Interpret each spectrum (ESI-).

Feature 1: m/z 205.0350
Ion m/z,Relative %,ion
57.0345,19.4,C3H5O-
59.0138,100.0,C2H3O2-
71.0138,85.2,C3H3O2-
72.9930,84.4,C2HO3-
73.0295,21.5,C3H5O2-
75.0087,63.1,C2H3O3-
83.0138,35.3,C4H3O2-
85.0294,35.2,C4H5O2-
87.0086,32.4,C3H3O3-
89.0245,18.9,C3H5O3-
99.0087,54.4,C4H3O3-
111.0087,42.0,C5H3O3-
112.9880,75.0,C4HO4-
115.0036,59.6,C4H3O4-
125.0243,24.2,C6H5O3-
129.0191,47.1,C5H5O4-
142.9983,20.3,C5H3O5-
145.0142,19.3,C5H5O5-
Result: The ion is C7H9O7-. Collision energy 27.5.

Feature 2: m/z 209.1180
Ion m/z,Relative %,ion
59.0137,100.0,C2H3O2- acetate or sugar cross-ring ion
97.0655,3.2,C6H9O-
109.0658,4.5,C7H9O-
121.0294,11.9,
165.1281,4.4,C11H17O-
209.1180,21.7,C12H17O3- precursor
Result: Jasmonic acid, C12H18O3, [M-H]-, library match (level 2). SMILES CCC=CCC1C(=O)CCC1CC(=O)O. Collision energy 27.5.

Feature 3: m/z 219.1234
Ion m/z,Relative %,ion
57.0343,1.7,C3H5O-
59.0138,3.5,C2H3O2-
71.0138,3.8,C3H3O2-
71.0500,1.7,C4H7O-
72.9929,1.9,C2HO3-
73.0292,1.9,C3H5O2-
87.0451,2.2,C4H7O2-
97.0659,1.1,C6H9O-
99.0816,1.2,C6H11O-
101.0604,1.1,C5H9O2-
113.0608,1.8,C6H9O2-
125.0604,1.5,C7H9O2-
125.0973,1.1,C8H13O-
129.0921,16.2,C7H13O2-
155.1077,6.6,C9H15O2-
159.1026,3.2,C8H15O3-
201.1131,6.0,C10H17O4-
219.1234,100.0,C10H19O5- precursor
Result: The ion is C10H19O5-. Collision energy 27.5.

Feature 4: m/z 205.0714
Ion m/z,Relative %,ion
59.0137,53.1,C2H3O2-
71.0138,18.8,C3H3O2-
72.9930,18.9,C2HO3-
75.0086,8.2,C2H3O3-
81.0345,8.1,C5H5O-
85.0293,9.3,C4H5O2-
87.0087,18.9,C3H3O3-
97.0658,37.3,C6H9O-
99.0086,13.3,C4H3O3-
99.0450,13.4,C5H7O2-
111.0087,38.8,C5H3O3-
115.0036,12.9,C4H3O4-
125.0243,25.4,C6H5O3-
143.0346,6.1,C6H7O4-
143.0712,100.0,C7H11O3-
145.0505,93.9,C6H9O4-
187.0608,26.5,C8H11O5-
205.0712,69.2,C8H13O6- precursor
Result: The ion is C8H13O6-. Collision energy 27.5.

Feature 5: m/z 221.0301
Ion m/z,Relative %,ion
57.0344,11.3,C3H5O-
59.0137,72.4,C2H3O2-
69.0345,4.0,C4H5O-
71.0138,23.6,C3H3O2-
72.9931,9.5,C2HO3-
73.0295,5.0,C3H5O2-
85.0294,20.5,C4H5O2-
87.0087,9.0,C3H3O3-
87.0449,4.4,C4H7O2-
89.0244,9.6,C3H5O3-
97.0294,4.3,C5H5O2-
129.0193,100.0,C5H5O4-
133.0141,9.8,C4H5O5-
141.0196,7.9,C6H5O4-
159.0296,6.0,C6H7O5-
159.0446,26.5,
161.0454,7.3,
177.0555,27.0,
Result: Likely formula C7H10O8 ([M-H]-, ion C7H9O8-). Collision energy 27.5.
Candidates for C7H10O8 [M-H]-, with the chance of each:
3-Deoxy-lyxo-heptulosaric acid, O=C(O)C1OC(O)(C(=O)O)CC(O)C1O, p=0.04
2,3,4-trihydroxy-6-oxoheptanedioic acid, O=C(O)C(=O)CC(O)C(O)C(O)C(=O)O, p=0.04
2,3,4,5-tetrahydroxy-6,7-dioxoheptanoic acid, O=CC(=O)C(O)C(O)C(O)C(O)C(=O)O, p=0.03
3,4,5-trihydroxyoxane-2,6-dicarboxylic acid, O=C(O)C1OC(C(=O)O)C(O)C(O)C1O, p=0.03
other, p=0.86

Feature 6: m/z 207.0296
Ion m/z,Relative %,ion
59.0137,14.4,C2H3O2-
68.9980,7.7,C3HO2-
69.0344,5.3,
77.0396,9.5,C6H5-
91.0554,4.7,C7H7-
93.0344,16.9,C6H5O-
95.0501,35.3,
107.0500,3.8,
119.0501,74.3,C8H7O-
121.0293,26.2,C7H5O2-
135.0452,11.9,C8H7O2-
139.0400,8.1,
148.0167,5.1,
163.0399,100.0,C9H7O3-
165.0191,18.4,C8H5O4-
177.0188,8.4,C9H5O4-
192.0426,10.2,
207.0296,85.0,C10H7O5- precursor
Result: Likely formula C10H8O5 ([M-H]-, ion C10H7O5-). Collision energy 27.5.
Candidates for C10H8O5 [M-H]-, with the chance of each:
Cc1c(O)cc2oc(=O)cc(O)c2c1O (in silico), p=0.13
Acetophthalidin, CC(=O)C1OC(=O)c2c(O)cc(O)cc21, p=0.07
4,6-Dihydroxy-3,9-dehydromellein, C=C1OC(=O)c2c(O)cc(O)cc2C1O, p=0.04
other, p=0.76

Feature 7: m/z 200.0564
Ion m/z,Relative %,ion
59.0138,7.7,C2H3O2-
69.0345,8.7,C4H5O-
84.0454,15.2,C4H6NO-
95.0502,10.1,C6H7O-
98.0247,14.8,C4H4NO2-
110.0247,23.5,C5H4NO2-
111.0452,5.3,C6H7O2-
112.0404,9.6,C5H6NO2-
112.0768,6.8,C6H10NO-
113.0610,7.9,C6H9O2-
136.0404,8.4,C7H6NO2-
138.0560,14.3,C7H8NO2-
139.0400,7.1,C7H7O3-
154.0509,22.8,C7H8NO3-
156.0663,25.5,C7H10NO3-
157.0503,6.3,C7H9O4-
182.0457,29.4,C8H8NO4-
200.0562,100.0,C8H10NO5- precursor
Result: The ion is C8H10NO5-. Collision energy 27.5.

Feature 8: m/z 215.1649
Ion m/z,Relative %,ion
59.0137,1.8,C2H3O2-
71.0137,0.7,C3H3O2-
89.0243,1.2,C3H5O3-
99.0086,0.6,
101.0244,0.9,C4H5O3-
144.0092,2.8,
169.1596,3.8,C11H21O-
179.0567,0.6,
197.1543,1.7,C12H21O2-
213.1488,0.6,
215.1649,100.0,C12H23O3- precursor
Result: The ion is C12H23O3-. Collision energy 27.5.

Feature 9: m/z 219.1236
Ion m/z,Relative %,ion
57.0344,2.7,C3H5O-
59.0137,5.9,C2H3O2-
71.0138,2.8,C3H3O2-
73.0294,2.0,C3H5O2-
85.0295,1.5,C4H5O2-
87.0451,2.1,C4H7O2-
97.0657,2.0,C6H9O-
109.0661,2.3,C7H9O-
111.0813,1.5,C7H11O-
115.0763,1.5,C6H11O2-
125.0974,2.9,C8H13O-
129.0921,13.1,C7H13O2-
141.0921,3.0,C8H13O2-
143.1077,11.7,C8H15O2-
155.1080,4.0,C9H15O2-
159.1027,2.5,C8H15O3-
201.1130,7.2,C10H17O4-
219.1235,100.0,C10H19O5- precursor
Result: The ion is C10H19O5-. Collision energy 27.5.

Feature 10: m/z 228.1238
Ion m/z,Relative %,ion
156.1392,11.1,C9H18NO-
184.1340,100.0,C10H18NO2-
185.1376,3.5,
228.1233,5.1,C11H18NO4- precursor
Result: Likely formula C11H19NO4 ([M-H]-, ion C11H18NO4-). Likely class: Carboxylic acids and derivatives. Collision energy 27.5.

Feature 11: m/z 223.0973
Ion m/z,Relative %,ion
59.0138,25.3,C2H3O2-
101.0246,3.7,
135.1178,31.6,C10H15-
161.0962,4.4,
179.1074,100.0,C11H15O2-
Result: Likely formula C12H16O4 ([M-H]-, ion C12H15O4-). Collision energy 27.5.

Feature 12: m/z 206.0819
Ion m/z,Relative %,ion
58.0297,51.0,C2H4NO-
59.0138,6.8,
70.0297,12.5,C3H4NO-
72.0091,4.4,C2H2NO2-
87.0087,5.2,
91.0553,10.1,C7H7- from *Cc1ccccc1
147.0451,36.3,C9H7O2- from *C(Cc1ccccc1)C(=O)O
164.0714,100.0,C9H10NO2-
165.0750,3.1,
177.0192,6.9,
192.0425,7.4,
206.0818,50.2,C11H12NO3- precursor
Result: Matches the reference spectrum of N-acetylphenylalanine. Formula C11H13NO3, ion [M-H]-, structure CC(=O)NC(Cc1ccccc1)C(=O)O. Collision energy 27.5.

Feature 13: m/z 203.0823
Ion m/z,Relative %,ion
72.0090,23.9,C2H2NO2-
74.0246,30.0,C2H4NO2- glycinate
87.0450,4.1,
116.0505,100.0,C8H6N- from *c1c[nH]c2ccccc12
142.0660,26.6,C10H8N-
159.0926,17.5,C10H11N2-
186.0557,3.1,C11H8NO2-
203.0823,69.9,C11H11N2O2- precursor
Result: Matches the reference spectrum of Tryptophan. Formula C11H12N2O2, ion [M-H]-, structure NC(Cc1c[nH]c2ccccc12)C(=O)O. Collision energy 27.5.

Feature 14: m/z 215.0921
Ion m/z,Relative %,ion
59.0137,5.8,C2H3O2-
73.0294,22.6,C3H5O2-
87.0451,4.4,C4H7O2-
97.0657,6.1,C6H9O-
99.0450,5.7,
109.1020,3.4,
111.0452,2.0,C6H7O2-
125.0242,3.2,
125.0966,6.2,C8H13O-
135.0448,2.2,
135.0815,3.5,C9H11O-
141.0921,7.5,C8H13O2-
144.0090,2.4,
153.0920,32.6,C9H13O2-
169.0863,2.0,
171.1026,61.0,C9H15O3-
197.0814,8.0,
215.0920,100.0,C10H15O5- precursor
Result: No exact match. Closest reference: 5-(4-methyl-5-oxo-2H-furan-3-yl)pentanoic acid, CC1=C(CCCCC(=O)O)COC1=O ([M-H]- 197.0819), shifted by +18.0106 (+H2O). That gives C10H15O5-. The formula is firmer than the structure. Collision energy 27.5.

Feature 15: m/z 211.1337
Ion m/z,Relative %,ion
59.0137,5.2,C2H3O2-
60.9930,1.2,CHO3-
81.0342,0.5,C5H5O-
97.0657,1.6,C6H9O-
149.1330,1.4,C11H17-
165.1279,1.3,C11H17O-
167.1437,2.5,C11H19O-
193.1229,4.6,C12H17O2-
209.1188,1.7,
211.1336,100.0,C12H19O3- precursor
Result: The ion is C12H19O3-. Collision energy 27.5.

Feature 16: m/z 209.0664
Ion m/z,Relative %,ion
55.0187,3.9,C3H3O-
57.0345,25.3,C3H5O-
59.0137,26.3,C2H3O2-
71.0137,14.1,C3H3O2-
73.0293,3.2,C3H5O2-
83.0139,5.6,C4H3O2-
84.0218,6.3,
85.0294,77.2,C4H5O2-
87.0087,22.8,C3H3O3-
89.0243,7.7,C3H5O3-
99.0091,5.3,C4H3O3-
101.0242,5.6,C4H5O3-
111.0088,7.1,C5H3O3-
129.0193,43.8,C5H5O4-
141.0192,4.0,C6H5O4-
142.9981,6.1,C5H3O5-
159.0298,11.2,C6H7O5-
209.0663,100.0,C7H13O7- precursor
Result: Likely formula C7H14O7 ([M-H]-, ion C7H13O7-). Collision energy 27.5.
Candidates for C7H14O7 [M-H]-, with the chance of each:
2,4,5,6-tetrahydroxy-3-methoxyhexanoic acid, COC(C(O)C(=O)O)C(O)C(O)CO (in silico), p=0.12
COC(CO)C(O)C(O)C(O)C(=O)O (in silico), p=0.03
other, p=0.85

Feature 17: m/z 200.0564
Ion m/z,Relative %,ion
59.0138,7.7,C2H3O2-
69.0345,8.7,C4H5O-
84.0454,15.2,C4H6NO-
95.0502,10.1,C6H7O-
98.0247,14.8,C4H4NO2-
110.0247,23.5,C5H4NO2-
111.0452,5.3,C6H7O2-
112.0404,9.6,C5H6NO2-
112.0768,6.8,C6H10NO-
113.0610,7.9,C6H9O2-
136.0404,8.4,C7H6NO2-
138.0560,14.3,C7H8NO2-
139.0400,7.1,C7H7O3-
154.0509,22.8,C7H8NO3-
156.0663,25.5,C7H10NO3-
157.0503,6.3,C7H9O4-
182.0457,29.4,C8H8NO4-
200.0562,100.0,C8H10NO5- precursor
Result: The ion is C8H10NO5-. Collision energy 27.5.

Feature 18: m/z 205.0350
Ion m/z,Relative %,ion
59.0137,31.6,C2H3O2-
71.0138,28.3,C3H3O2-
72.9930,47.9,C2HO3-
73.0294,11.7,C3H5O2-
75.0087,20.4,C2H3O3-
81.0345,30.8,C5H5O-
85.0294,17.3,C4H5O2-
87.0086,24.0,C3H3O3-
99.0088,36.7,C4H3O3-
101.0245,10.5,C4H5O3-
111.0087,34.7,C5H3O3-
115.0037,26.6,C4H3O4-
117.0194,12.0,C4H5O4-
125.0243,100.0,C6H5O3-
143.0347,11.2,C6H7O4-
143.0714,14.5,
145.0506,16.6,
205.0353,60.5,C7H9O7- precursor
Result: Likely formula C7H10O7 ([M-H]-, ion C7H9O7-). Collision energy 27.5.
Candidates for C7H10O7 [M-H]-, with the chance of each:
O=C(O)C(O)CC1OC(=O)C(O)C1O, p=0.14
2,6-dihydroxy-4-oxoheptanedioic acid, O=C(CC(O)C(=O)O)CC(O)C(=O)O, p=0.04
other, p=0.82

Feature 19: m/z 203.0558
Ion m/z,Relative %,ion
59.0137,100.0,C2H3O2-
71.0137,5.5,C3H3O2-
73.0295,3.6,
Result: The ion is C8H11O6-. Collision energy 27.5.
Candidates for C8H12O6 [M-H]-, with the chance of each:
CC(=O)OC1C2OCC(O2)C(O)C1O, p=0.10
CC(=O)OC1C(O)C2COC(O2)C1O, p=0.10
other, p=0.80

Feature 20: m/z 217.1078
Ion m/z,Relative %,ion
72.9930,23.3,C2HO3-
73.0294,9.0,C3H5O2-
75.0086,100.0,C2H3O3-
85.0293,5.4,C4H5O2-
217.1077,85.4,C10H17O5- precursor
Result: Likely formula C10H18O5 ([M-H]-, ion C10H17O5-). Collision energy 27.5.

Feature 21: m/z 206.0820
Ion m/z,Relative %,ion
58.0297,31.9,C2H4NO-
59.0137,5.1,
70.0296,12.0,C3H4NO-
72.0090,5.3,C2H2NO2-
91.0552,11.6,C7H7- from *Cc1ccccc1
147.0450,36.9,C9H7O2- from *C(Cc1ccccc1)C(=O)O
164.0714,100.0,C9H10NO2-
165.0751,3.5,
177.0194,4.0,
192.0426,3.9,
206.0819,43.5,C11H12NO3- precursor
Result: Putatively N-acetylphenylalanine (C11H13NO3, [M-H]-): CC(=O)NC(Cc1ccccc1)C(=O)O. Collision energy 27.5.

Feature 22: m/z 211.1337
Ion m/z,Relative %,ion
69.0344,0.8,C4H5O-
83.0499,0.7,C5H7O-
165.1283,0.6,C11H17O-
167.1077,1.0,C10H15O2-
167.1441,1.1,C11H19O-
183.1387,13.1,C11H19O2-
184.1422,0.6,
193.1231,3.4,C12H17O2-
211.1336,100.0,C12H19O3- precursor
Result: The ion is C12H19O3-. Collision energy 27.5.

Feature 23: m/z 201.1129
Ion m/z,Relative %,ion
57.0344,14.7,C3H5O-
59.0135,1.6,C2H3O2-
69.0343,1.2,
71.0501,31.0,C4H7O-
83.0502,7.5,C5H7O-
85.0657,4.2,C5H9O-
97.0656,3.7,C6H9O-
99.0815,6.0,C6H11O-
111.0814,3.8,C7H11O-
113.0971,8.7,C7H13O-
123.0811,3.1,C8H11O-
137.0969,2.3,C9H13O-
139.1125,3.9,C9H15O-
141.0918,2.3,C8H13O2-
155.1076,12.8,C9H15O2-
157.1232,7.3,C9H17O2-
183.1023,17.9,C10H15O3-
201.1129,100.0,C10H17O4- precursor
Result: The ion is C10H17O4-. Collision energy 27.5.

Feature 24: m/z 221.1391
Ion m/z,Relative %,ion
57.0343,2.1,C3H5O-
59.0137,26.4,C2H3O2-
71.0137,9.8,C3H3O2-
73.0294,37.2,C3H5O2-
85.0294,5.3,C4H5O2-
87.0450,26.1,C4H7O2-
97.0658,16.1,C6H9O-
99.0451,3.6,C5H7O2-
101.0606,4.4,C5H9O2-
103.0398,4.7,C4H7O3-
109.0656,2.0,C7H9O-
113.0607,3.4,C6H9O2-
115.0764,5.2,C6H11O2-
127.0764,2.0,C7H11O2-
159.1025,15.0,C8H15O3-
175.0972,20.5,C8H15O4-
189.1133,2.9,C9H17O4-
221.1390,100.0,C10H21O5- precursor
Result: Likely formula C10H22O5 ([M-H]-, ion C10H21O5-). Collision energy 27.5.

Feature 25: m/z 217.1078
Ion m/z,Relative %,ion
59.0137,3.8,C2H3O2-
72.9930,20.4,C2HO3-
73.0294,10.0,C3H5O2-
75.0086,93.3,C2H3O3-
85.0292,4.6,C4H5O2-
97.0657,3.5,
146.0823,3.2,
199.0974,2.8,
217.1076,100.0,C10H17O5- precursor
Result: Likely formula C10H18O5 ([M-H]-, ion C10H17O5-). Collision energy 27.5.

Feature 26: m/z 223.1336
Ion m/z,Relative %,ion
57.0343,1.5,C3H5O-
59.0137,19.3,C2H3O2-
69.0344,7.3,C4H5O-
71.0499,2.2,C4H7O-
85.0658,1.4,C5H9O-
101.0243,2.0,C4H5O3-
109.0656,1.4,C7H9O-
163.0608,1.8,
167.1073,7.1,C10H15O2-
177.1282,2.0,C12H17O-
179.1077,3.5,C11H15O2-
179.1438,9.2,C12H19O-
195.1386,24.2,C12H19O2-
196.1427,1.5,
205.1230,22.2,C13H17O2-
206.1259,1.6,
208.0372,1.4,
223.1335,100.0,C13H19O3- precursor
Result: The ion is C13H19O3-. Collision energy 27.5.

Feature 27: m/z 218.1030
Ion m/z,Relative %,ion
59.0138,6.6,C2H3O2- acetate or sugar cross-ring ion
71.0137,13.7,C3H3O2-
71.0501,18.1,C4H7O- from *C(C)(C)CO
73.0294,4.1,
87.0449,3.5,
88.0403,100.0,C3H6NO2-
99.0450,6.0,C5H7O2-
146.0820,45.0,C6H12NO3- from *NC(=O)C(O)C(C)(C)CO
218.1029,32.7,C9H16NO5- precursor
Result: pantothenic acid, C9H17NO5, [M-H]-, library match (level 2). SMILES CC(C)(CO)C(O)C(=O)NCCC(=O)O. Collision energy 27.5.

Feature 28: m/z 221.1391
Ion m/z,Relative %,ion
57.0343,1.9,C3H5O-
59.0137,14.3,C2H3O2-
69.0344,1.9,C4H5O-
71.0136,7.4,C3H3O2-
73.0294,32.1,C3H5O2-
85.0292,3.6,C4H5O2-
85.0657,2.5,C5H9O-
87.0450,25.6,C4H7O2-
97.0658,17.0,C6H9O-
99.0451,3.2,C5H7O2-
101.0605,4.4,C5H9O2-
103.0399,4.6,C4H7O3-
113.0608,4.2,C6H9O2-
115.0763,6.8,C6H11O2-
159.1024,13.6,C8H15O3-
175.0971,22.1,C8H15O4-
189.1128,2.7,C9H17O4-
221.1390,100.0,C10H21O5- precursor
Result: Likely formula C10H22O5 ([M-H]-, ion C10H21O5-). Collision energy 27.5.

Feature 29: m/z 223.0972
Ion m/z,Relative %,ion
59.0137,35.7,C2H3O2-
73.0296,4.9,C3H5O2-
135.1180,33.9,C10H15-
161.0971,4.7,C11H13O-
179.1076,100.0,C11H15O2-
180.1112,3.5,
223.0964,6.0,C12H15O4- precursor
Result: Likely formula C12H16O4 ([M-H]-, ion C12H15O4-). Collision energy 27.5.

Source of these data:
Source given for the study: Osmanthus fragrans
MS platform: Q Exactive
Title: Reference metabolome of Osmanthus fragrans, several tissues, redundant spectra removed
